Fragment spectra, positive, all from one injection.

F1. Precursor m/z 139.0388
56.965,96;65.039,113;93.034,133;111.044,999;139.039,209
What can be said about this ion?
Assigned ions: 111.044 C6H7O2+, 93.034 C6H5O+, 65.039 C5H5+. Ion formula C7H7O3+; adduct and structure open. (p = 1.00). It comes off at 2.4 min.

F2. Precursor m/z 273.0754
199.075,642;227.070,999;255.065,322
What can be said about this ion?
Peaks explained: 255.065 C15H11O4+, 227.070 C14H11O3+, 199.075 C13H11O2+. C15H13O5+; most likely C15H12O5 as [M+H]+. No structure assigned. (p = 1.00). It comes off at 5.4 min.
Structure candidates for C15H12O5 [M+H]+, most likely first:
  Garbanzol, O=C1c2ccc(O)cc2OC(c2ccc(O)cc2)C1O (48%)
  2,7,4'-trihydroxyisoflavanone, O=C1c2ccc(O)cc2OC(O)C1c1ccc(O)cc1 (4%)
  something else (48%)

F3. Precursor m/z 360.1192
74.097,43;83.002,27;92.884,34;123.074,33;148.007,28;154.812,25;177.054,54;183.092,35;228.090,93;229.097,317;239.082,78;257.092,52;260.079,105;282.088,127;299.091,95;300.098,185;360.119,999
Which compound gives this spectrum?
Best ion formula, uncertain: C17H18N3O6+. (p = 0.59). It comes off at 5.4 min.

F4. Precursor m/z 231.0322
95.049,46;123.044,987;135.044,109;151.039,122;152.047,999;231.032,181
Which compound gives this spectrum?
Main product ions: 151.039 C8H7O3+, 123.044 C7H7O2+. Best ion formula, uncertain: C9H11O5S+. (p = 0.70). It comes off at 5.7 min.

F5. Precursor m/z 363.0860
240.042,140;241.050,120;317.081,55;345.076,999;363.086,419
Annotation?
Peaks explained: 345.076 C21H13O5+, 317.081 C20H13O4+, 241.050 C14H9O4+. Best ion formula, uncertain: C21H15O6+. (p = 0.85). It comes off at 5.8 min.

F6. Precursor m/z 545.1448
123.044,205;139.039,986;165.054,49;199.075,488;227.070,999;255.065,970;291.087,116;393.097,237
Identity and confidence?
Ion formula C30H25O10+; adduct and structure open. Likely class: Flavonoids. (p = 0.97). It comes off at 6.0 min.

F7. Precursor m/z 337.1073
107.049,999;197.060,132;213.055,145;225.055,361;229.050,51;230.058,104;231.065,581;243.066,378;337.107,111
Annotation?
Fragments: 243.066 C14H11O4+, 231.065 C13H11O4+, 107.049 C7H7O+. Ion formula C20H17O5+; adduct and structure open. (p = 0.99). It comes off at 6.4 min.

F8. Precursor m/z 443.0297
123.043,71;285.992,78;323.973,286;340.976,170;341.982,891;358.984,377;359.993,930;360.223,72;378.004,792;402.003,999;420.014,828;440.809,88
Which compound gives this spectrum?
Unassigned. It comes off at 6.9 min.

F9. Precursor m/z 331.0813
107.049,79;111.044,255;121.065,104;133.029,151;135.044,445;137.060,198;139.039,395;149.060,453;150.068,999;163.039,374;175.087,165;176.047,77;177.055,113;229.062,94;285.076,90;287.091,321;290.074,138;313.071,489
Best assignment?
Assigned ions: 313.071 C17H13O6+, 149.060 C9H9O2+. Ion formula C17H15O7+; adduct and structure open. (p = 1.00). It comes off at 7.0 min.

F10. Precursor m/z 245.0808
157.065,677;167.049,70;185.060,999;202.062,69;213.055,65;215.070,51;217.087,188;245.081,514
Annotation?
Fragments: 217.087 C13H13O3+, 185.060 C12H9O2+, 157.065 C11H9O+. C14H13O4+; most likely C14H12O4 as [M+H]+. No structure assigned. (p = 0.99). It comes off at 7.1 min.
Structure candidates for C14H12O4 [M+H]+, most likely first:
  COc1cc(-c2ccc(O)c(C=O)c2)ccc1O (in silico) (5%)
  2-hydroxy-5-(4-hydroxyphenyl)-3-methoxybenzaldehyde, COc1cc(-c2ccc(O)cc2)cc(C=O)c1O (5%)
  something else (90%)

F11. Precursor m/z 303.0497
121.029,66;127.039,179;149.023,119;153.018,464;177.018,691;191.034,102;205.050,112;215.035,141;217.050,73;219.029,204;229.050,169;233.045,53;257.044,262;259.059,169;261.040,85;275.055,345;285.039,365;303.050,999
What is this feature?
Main product ions: 285.039 C15H9O6+, 177.018 C9H5O4+, 153.018 C7H5O4+. Ion formula C15H11O7+; adduct and structure open. (p = 1.00). It comes off at 7.2 min.

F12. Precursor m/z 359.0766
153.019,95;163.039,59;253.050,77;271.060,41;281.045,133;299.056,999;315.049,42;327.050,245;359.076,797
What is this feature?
Assigned ions: 327.050 C17H11O7+, 299.056 C16H11O6+, 281.045 C16H9O5+. C18H15O8+; most likely C18H14O8 as [M+H]+. No structure assigned. (p = 0.91). It comes off at 7.5 min.
Structure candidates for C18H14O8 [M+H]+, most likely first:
  COC(=O)Cc1c(-c2ccc(O)c(O)c2)oc2cc(O)cc(O)c2c1=O (in silico) (12%)
  COC(=O)Cc1cc(O)cc2oc(-c3cc(O)c(O)c(O)c3)cc(=O)c12 (6%)
  something else (82%)

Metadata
Sample origin: Lactobacillus reuteri
Acquired on: Q Exactive
Study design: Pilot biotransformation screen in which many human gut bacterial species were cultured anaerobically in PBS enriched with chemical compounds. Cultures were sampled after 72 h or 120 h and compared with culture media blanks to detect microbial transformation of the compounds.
Extract: methanol-water 1:1
Time: 120 h
Method: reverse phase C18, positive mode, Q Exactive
Setting: anaerobic
Medium: PBS 1x enriched with chemical compounds
Material: bacterial culture
Dataset: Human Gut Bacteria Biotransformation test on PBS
